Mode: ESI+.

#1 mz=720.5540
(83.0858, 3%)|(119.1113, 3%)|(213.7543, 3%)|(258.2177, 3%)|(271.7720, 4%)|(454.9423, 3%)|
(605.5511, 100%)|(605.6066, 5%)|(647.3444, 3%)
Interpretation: Ion formula C39H79NO8P+; adduct and structure open. It comes off at 789 s.

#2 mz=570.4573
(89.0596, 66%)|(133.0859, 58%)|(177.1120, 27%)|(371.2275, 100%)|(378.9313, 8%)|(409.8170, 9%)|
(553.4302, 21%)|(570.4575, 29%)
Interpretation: Likely formula C29H60O9 ([M+NH4]+, ion C29H64NO9+). It comes off at 766 s.
Structure candidates for C29H60O9 [M+NH4]+, most likely first: 0.23 CCCCCCCCCCCC(C)OCCOCCOCCOCCOCCOCCOCCOCCO | 0.06 CCCCCCCCCCCCCOCCOCCOCCOCCOCCOCCOCCOCCO | 0.03 CCCCCCC(CCCCCC)OCCOCCOCCOCCOCCOCCOCCOCCO (in silico) | 0.68 not listed
Assigned peaks: 89.0596 C4H9O2+ | 133.0859 C6H13O3+ | 177.1120 C8H17O4+ | 371.2275 C16H35O9+ | 553.4302 C29H61O9+ (NH3 lost) | 570.4575 precursor

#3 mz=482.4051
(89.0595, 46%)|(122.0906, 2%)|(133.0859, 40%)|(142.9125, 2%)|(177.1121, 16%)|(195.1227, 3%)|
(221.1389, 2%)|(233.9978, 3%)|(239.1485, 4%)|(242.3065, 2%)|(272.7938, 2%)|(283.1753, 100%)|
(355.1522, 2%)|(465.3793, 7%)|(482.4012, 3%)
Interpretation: Likely formula C25H52O7 ([M+NH4]+, ion C25H56NO7+). It comes off at 768 s.
Structure candidates for C25H52O7 [M+NH4]+, most likely first: 0.28 CCCCCCCCCCCCCOCCOCCOCCOCCOCCOCCO | 0.06 CCCCCCCCCCCC(C)OCCOCCOCCOCCOCCOCCO (in silico) | 0.66 not listed
Assigned peaks: 283.1753 C12H27O7+ | 465.3793 C25H53O7+ (NH3 lost) | 482.4012 precursor

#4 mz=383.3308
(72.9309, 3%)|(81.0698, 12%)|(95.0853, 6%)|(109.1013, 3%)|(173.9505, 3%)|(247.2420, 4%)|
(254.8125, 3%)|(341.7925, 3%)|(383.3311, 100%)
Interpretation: Likely formula C27H42O ([M+H]+, ion C27H43O+). Class: Steroids and steroid derivatives. It comes off at 752 s.
Structure candidates, most likely first: 0.42 3,5-cholestadien-7-one, CC(C)CCCC(C)C1CCC2C3C(=O)C=C4C=CCCC4(C)C3CCC12C as [M+H]+ | 0.09 CC(C)CCCC(C)C1CCC2C3C(C=O)=C4C=CCCC4(C)C3CCC12C as [M+H]+ | 0.04 7-Oxocholesterol, CC(C)CCCC(C)C1CCC2C3C(=O)C=C4CC(O)CCC4(C)C3CCC12C as [M+H-H2O]+ | 0.45 not listed
Assigned peaks: 81.0698 C6H9+ | 95.0853 C7H11+ | 109.1013 C8H13+ | 247.2420 C18H31+ | 383.3311 precursor

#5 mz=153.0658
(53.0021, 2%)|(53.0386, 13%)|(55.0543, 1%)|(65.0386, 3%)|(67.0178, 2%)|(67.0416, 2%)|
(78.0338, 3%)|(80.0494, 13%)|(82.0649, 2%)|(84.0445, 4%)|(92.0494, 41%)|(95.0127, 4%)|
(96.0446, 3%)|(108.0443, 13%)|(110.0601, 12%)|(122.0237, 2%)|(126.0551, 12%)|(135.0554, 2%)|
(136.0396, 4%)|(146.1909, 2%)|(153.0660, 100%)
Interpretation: [M+H]+ of C7H8N2O2; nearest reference Cn1ccc(=O)c(C(=N)O)c1, or a close isomer. Alternative with the same formula: N1-Methyl-2-pyridone-5-carboxamide (Cn1cc(C(=N)O)ccc1=O). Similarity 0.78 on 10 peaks. It comes off at 788 s.
Assigned peaks: 53.0021 C3HO+ | 53.0386 C4H5+ | 67.0178 C4H3O+ (C3H6N2O lost) | 78.0338 C5H4N+ (C2H5NO2 lost) | 80.0494 C5H6N+ (C2H3NO2 lost) | 84.0445 C4H6NO+ (C3H3NO lost) | 92.0494 C6H6N+ (CH3NO2 lost) | 95.0127 C5H3O2+ (C2H6N2 lost) | 108.0443 C6H6NO+ (CH3NO lost) | 136.0396 C7H6NO2+ (NH3 lost) | 153.0660 precursor

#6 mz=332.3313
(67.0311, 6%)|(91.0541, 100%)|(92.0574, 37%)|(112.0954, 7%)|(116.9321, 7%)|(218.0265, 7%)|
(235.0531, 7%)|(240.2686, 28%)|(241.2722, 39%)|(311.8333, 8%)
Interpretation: [M]+ of C23H42N: Benzyl-dimethyl-tetradecylammonium, CCCCCCCCCCCCCC[N+](C)(C)Cc1ccccc1, or an isomer much like it. It comes off at 730 s.
Structure candidates for C23H42N [M]+, most likely first: 0.93 Benzyl-dimethyl-tetradecylammonium, CCCCCCCCCCCCCC[N+](C)(C)Cc1ccccc1 | 0.07 not listed
Assigned peaks: 91.0541 C7H7+ | 240.2686 C16H34N+ (C7H8 lost)

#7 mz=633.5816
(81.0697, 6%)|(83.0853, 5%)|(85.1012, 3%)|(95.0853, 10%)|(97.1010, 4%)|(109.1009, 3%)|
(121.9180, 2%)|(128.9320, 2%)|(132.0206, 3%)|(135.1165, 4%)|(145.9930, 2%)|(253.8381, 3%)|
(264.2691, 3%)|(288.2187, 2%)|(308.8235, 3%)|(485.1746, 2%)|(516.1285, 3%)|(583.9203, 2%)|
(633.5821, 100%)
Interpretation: Ion formula C41H77O4+; adduct and structure open. It comes off at 785 s.
Assigned peaks: 81.0697 C6H9+ | 83.0853 C6H11+ | 85.1012 C6H13+ | 95.0853 C7H11+ | 97.1010 C7H13+ | 109.1009 C8H13+ | 135.1165 C10H15+ | 633.5821 precursor

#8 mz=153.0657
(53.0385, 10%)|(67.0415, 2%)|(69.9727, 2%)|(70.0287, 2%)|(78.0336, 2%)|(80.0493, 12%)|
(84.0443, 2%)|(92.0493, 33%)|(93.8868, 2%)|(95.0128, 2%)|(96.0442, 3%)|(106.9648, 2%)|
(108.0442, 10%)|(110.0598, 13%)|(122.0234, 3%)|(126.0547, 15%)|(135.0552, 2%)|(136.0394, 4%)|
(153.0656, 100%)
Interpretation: [M+H]+ of C7H8N2O2: N1-Methyl-2-pyridone-5-carboxamide, Cn1cc(C(N)=O)ccc1=O, or an isomer much like it. It comes off at 768 s.
Structure candidates for C7H8N2O2 [M+H]+, most likely first: 0.48 N1-Methyl-2-pyridone-5-carboxamide, Cn1cc(C(N)=O)ccc1=O | 0.52 not listed
Assigned peaks: 53.0385 C4H5+ | 70.0287 C3H4NO+ (C4H5NO lost) | 78.0336 C5H4N+ (C2H5NO2 lost) | 80.0493 C5H6N+ (C2H3NO2 lost) | 84.0443 C4H6NO+ (C3H3NO lost) | 92.0493 C6H6N+ (CH3NO2 lost) | 95.0128 C5H3O2+ (C2H6N2 lost) | 96.0442 C5H6NO+ (C2H3NO lost) | 108.0442 C6H6NO+ (CH3NO lost) | 110.0598 C6H8NO+ (HNCO lost) | 122.0234 C6H4NO2+ (CH5N lost) | 126.0547 C6H8NO2+ (HCN lost) | 135.0552 C7H7N2O+ (H2O lost) | 136.0394 C7H6NO2+ (NH3 lost) | 153.0656 precursor

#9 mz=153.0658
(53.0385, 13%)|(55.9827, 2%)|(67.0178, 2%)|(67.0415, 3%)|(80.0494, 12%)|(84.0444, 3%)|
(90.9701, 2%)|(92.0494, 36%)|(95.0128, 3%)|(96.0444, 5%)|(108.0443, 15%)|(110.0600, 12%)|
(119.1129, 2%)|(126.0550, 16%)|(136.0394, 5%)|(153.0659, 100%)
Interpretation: [M+H]+ of C7H8N2O2; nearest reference Cn1ccc(=O)c(C(=N)O)c1, or a close isomer. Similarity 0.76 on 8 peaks. It comes off at 745 s.
Assigned peaks: 53.0385 C4H5+ | 67.0178 C4H3O+ (C3H6N2O lost) | 80.0494 C5H6N+ (C2H3NO2 lost) | 84.0444 C4H6NO+ (C3H3NO lost) | 92.0494 C6H6N+ (CH3NO2 lost) | 95.0128 C5H3O2+ (C2H6N2 lost) | 108.0443 C6H6NO+ (CH3NO lost) | 136.0394 C7H6NO2+ (NH3 lost) | 153.0659 precursor

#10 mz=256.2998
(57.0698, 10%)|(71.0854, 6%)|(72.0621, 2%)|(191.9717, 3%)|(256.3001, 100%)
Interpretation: Ion formula C17H38N+; adduct and structure open. It comes off at 757 s.
Assigned peaks: 57.0698 C4H9+ | 71.0854 C5H11+ | 256.3001 precursor

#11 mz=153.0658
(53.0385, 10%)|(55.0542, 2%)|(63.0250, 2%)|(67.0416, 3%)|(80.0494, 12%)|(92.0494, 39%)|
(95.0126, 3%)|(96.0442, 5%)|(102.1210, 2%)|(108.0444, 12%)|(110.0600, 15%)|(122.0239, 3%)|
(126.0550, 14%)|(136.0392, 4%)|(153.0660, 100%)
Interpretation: Level 3: C7H8N2O2 | [M+H]+ | Cn1ccc(=O)c(C(=N)O)c1 or isomer. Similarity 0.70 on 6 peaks. It comes off at 757 s.
Assigned peaks: 53.0385 C4H5+ | 80.0494 C5H6N+ (C2H3NO2 lost) | 92.0494 C6H6N+ (CH3NO2 lost) | 95.0126 C5H3O2+ (C2H6N2 lost) | 108.0444 C6H6NO+ (CH3NO lost) | 136.0392 C7H6NO2+ (NH3 lost) | 153.0660 precursor

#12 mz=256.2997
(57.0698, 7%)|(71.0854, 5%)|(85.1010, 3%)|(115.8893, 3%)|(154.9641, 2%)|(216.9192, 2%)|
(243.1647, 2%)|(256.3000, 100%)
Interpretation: Ion formula C17H38N+; adduct and structure open. Class: Organonitrogen compounds. It comes off at 754 s.
Assigned peaks: 57.0698 C4H9+ | 71.0854 C5H11+ | 85.1010 C6H13+ | 256.3000 precursor

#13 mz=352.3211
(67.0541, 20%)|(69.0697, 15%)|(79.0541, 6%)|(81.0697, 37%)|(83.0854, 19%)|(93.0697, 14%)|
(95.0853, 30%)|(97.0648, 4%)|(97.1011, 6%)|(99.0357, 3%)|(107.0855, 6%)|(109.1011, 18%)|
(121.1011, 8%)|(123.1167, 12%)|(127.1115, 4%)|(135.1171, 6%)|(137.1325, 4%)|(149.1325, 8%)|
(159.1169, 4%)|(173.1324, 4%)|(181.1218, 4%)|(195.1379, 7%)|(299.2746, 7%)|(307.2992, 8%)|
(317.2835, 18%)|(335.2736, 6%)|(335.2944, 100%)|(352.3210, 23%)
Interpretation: Ion formula C22H42NO2+; adduct and structure open. It comes off at 762 s.
Assigned peaks: 67.0541 C5H7+ | 69.0697 C5H9+ | 79.0541 C6H7+ | 81.0697 C6H9+ | 83.0854 C6H11+ | 93.0697 C7H9+ | 95.0853 C7H11+ | 97.1011 C7H13+ | 107.0855 C8H11+ | 109.1011 C8H13+ | 121.1011 C9H13+ | 123.1167 C9H15+ | 127.1115 C8H15O+ | 135.1171 C10H15+ | 149.1325 C11H17+ | 159.1169 C12H15+ | 173.1324 C13H17+ | 195.1379 C12H19O2+ | 307.2992 C21H39O+ (CH3NO lost) | 317.2835 C22H37O+ (H2O + NH3 lost) | 335.2944 C22H39O2+ (NH3 lost) | 352.3210 precursor

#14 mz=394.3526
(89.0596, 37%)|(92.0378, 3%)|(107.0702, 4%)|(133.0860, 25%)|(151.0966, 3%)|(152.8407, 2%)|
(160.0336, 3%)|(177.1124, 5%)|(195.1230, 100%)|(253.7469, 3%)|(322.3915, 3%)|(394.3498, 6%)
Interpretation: Likely formula C21H44O5 ([M+NH4]+, ion C21H48NO5+). Class: Organooxygen compounds. It comes off at 766 s.
Structure candidates for C21H44O5 [M+NH4]+, most likely first: 0.13 2-[2-[2-(2-tridecoxyethoxy)ethoxy]ethoxy]ethanol, CCCCCCCCCCCCCOCCOCCOCCOCCO | 0.06 2-[2-[2-(2-tridecan-7-yloxyethoxy)ethoxy]ethoxy]ethanol, CCCCCCC(CCCCCC)OCCOCCOCCOCCO | 0.04 CCCCCCCCCCCC(C)OCCOCCOCCOCCO (in silico) | 0.77 not listed
Assigned peaks: 107.0702 C4H11O3+ | 195.1230 C8H19O5+ | 394.3498 precursor

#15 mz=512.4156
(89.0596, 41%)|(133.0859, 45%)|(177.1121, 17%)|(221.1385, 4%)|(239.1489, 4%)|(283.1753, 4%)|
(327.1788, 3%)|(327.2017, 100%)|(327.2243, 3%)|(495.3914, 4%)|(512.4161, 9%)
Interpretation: Likely formula C26H54O8 ([M+NH4]+, ion C26H58NO8+). It comes off at 734 s.
Structure candidates for C26H54O8 [M+NH4]+, most likely first: 0.18 Dodecylheptaglycol, CCCCCCCCCCCCOCCOCCOCCOCCOCCOCCOCCO | 0.07 CCCCCCCCCCC(C)OCCOCCOCCOCCOCCOCCOCCO (in silico) | 0.06 CCCCCCCC(CCCC)OCCOCCOCCOCCOCCOCCOCCO | 0.69 not listed
Assigned peaks: 89.0596 C4H9O2+ | 133.0859 C6H13O3+ | 177.1121 C8H17O4+ | 283.1753 C12H27O7+ | 327.2017 C14H31O8+ | 512.4161 precursor

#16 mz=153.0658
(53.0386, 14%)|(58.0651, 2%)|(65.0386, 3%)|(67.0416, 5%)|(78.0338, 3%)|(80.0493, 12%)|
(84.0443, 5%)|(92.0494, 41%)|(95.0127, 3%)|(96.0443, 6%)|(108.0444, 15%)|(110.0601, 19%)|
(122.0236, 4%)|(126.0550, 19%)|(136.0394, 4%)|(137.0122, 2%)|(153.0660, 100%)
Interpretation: [M+H]+ of C7H8N2O2: N1-Methyl-2-pyridone-5-carboxamide, Cn1cc(C(N)=O)ccc1=O, or an isomer much like it. It comes off at 731 s.
Structure candidates for C7H8N2O2 [M+H]+, most likely first: 0.48 N1-Methyl-2-pyridone-5-carboxamide, Cn1cc(C(N)=O)ccc1=O | 0.52 not listed
Assigned peaks: 53.0386 C4H5+ | 65.0386 C5H5+ (C2H4N2O2 lost) | 78.0338 C5H4N+ (C2H5NO2 lost) | 80.0493 C5H6N+ (C2H3NO2 lost) | 84.0443 C4H6NO+ (C3H3NO lost) | 92.0494 C6H6N+ (CH3NO2 lost) | 95.0127 C5H3O2+ (C2H6N2 lost) | 96.0443 C5H6NO+ (C2H3NO lost) | 108.0444 C6H6NO+ (CH3NO lost) | 110.0601 C6H8NO+ (HNCO lost) | 122.0236 C6H4NO2+ (CH5N lost) | 126.0550 C6H8NO2+ (HCN lost) | 136.0394 C7H6NO2+ (NH3 lost) | 153.0660 precursor

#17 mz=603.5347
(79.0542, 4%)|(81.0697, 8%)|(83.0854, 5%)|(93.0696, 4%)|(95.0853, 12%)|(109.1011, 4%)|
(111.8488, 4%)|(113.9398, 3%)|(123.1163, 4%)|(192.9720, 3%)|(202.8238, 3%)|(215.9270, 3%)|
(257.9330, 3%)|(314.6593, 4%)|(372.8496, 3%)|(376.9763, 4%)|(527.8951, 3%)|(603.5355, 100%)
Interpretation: Ion formula C39H71O4+; adduct and structure open. It comes off at 788 s.
Assigned peaks: 79.0542 C6H7+ | 81.0697 C6H9+ | 83.0854 C6H11+ | 93.0696 C7H9+ | 95.0853 C7H11+ | 109.1011 C8H13+ | 123.1163 C9H15+ | 603.5355 precursor

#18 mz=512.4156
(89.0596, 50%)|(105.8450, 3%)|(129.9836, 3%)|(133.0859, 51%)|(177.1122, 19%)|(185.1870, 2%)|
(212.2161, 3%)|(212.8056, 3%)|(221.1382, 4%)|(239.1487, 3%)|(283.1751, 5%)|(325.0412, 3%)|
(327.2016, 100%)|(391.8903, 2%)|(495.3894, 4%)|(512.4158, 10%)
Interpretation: Likely formula C26H54O8 ([M+NH4]+, ion C26H58NO8+). Class: Organooxygen compounds. It comes off at 738 s.
Structure candidates for C26H54O8 [M+NH4]+, most likely first: 0.18 Dodecylheptaglycol, CCCCCCCCCCCCOCCOCCOCCOCCOCCOCCOCCO | 0.07 CCCCCCCCCCC(C)OCCOCCOCCOCCOCCOCCOCCO (in silico) | 0.06 CCCCCCCC(CCCC)OCCOCCOCCOCCOCCOCCOCCO | 0.69 not listed
Assigned peaks: 89.0596 C4H9O2+ | 133.0859 C6H13O3+ | 177.1122 C8H17O4+ | 283.1751 C12H27O7+ | 327.2016 C14H31O8+ | 495.3894 C26H55O8+ (NH3 lost) | 512.4158 precursor

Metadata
Instrument: Orbitrap Fusion Lumos
Study design: Bifidobacterium longum was grown for 8 hours with or without a bile salt hydrolase inhibitor (GR-7) and with cholic acid and deoxycholic acid. The study examines how inhibiting bile salt hydrolase changes the metabolome, with media and blank controls.
Run details: run type: blank; method: C18 reverse phase, positive ESI, Orbitrap Fusion Lumos
Study: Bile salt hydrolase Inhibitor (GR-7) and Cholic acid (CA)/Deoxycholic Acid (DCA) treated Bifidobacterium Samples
Tags: Bifidobacterium, Bile Acids, GR-7
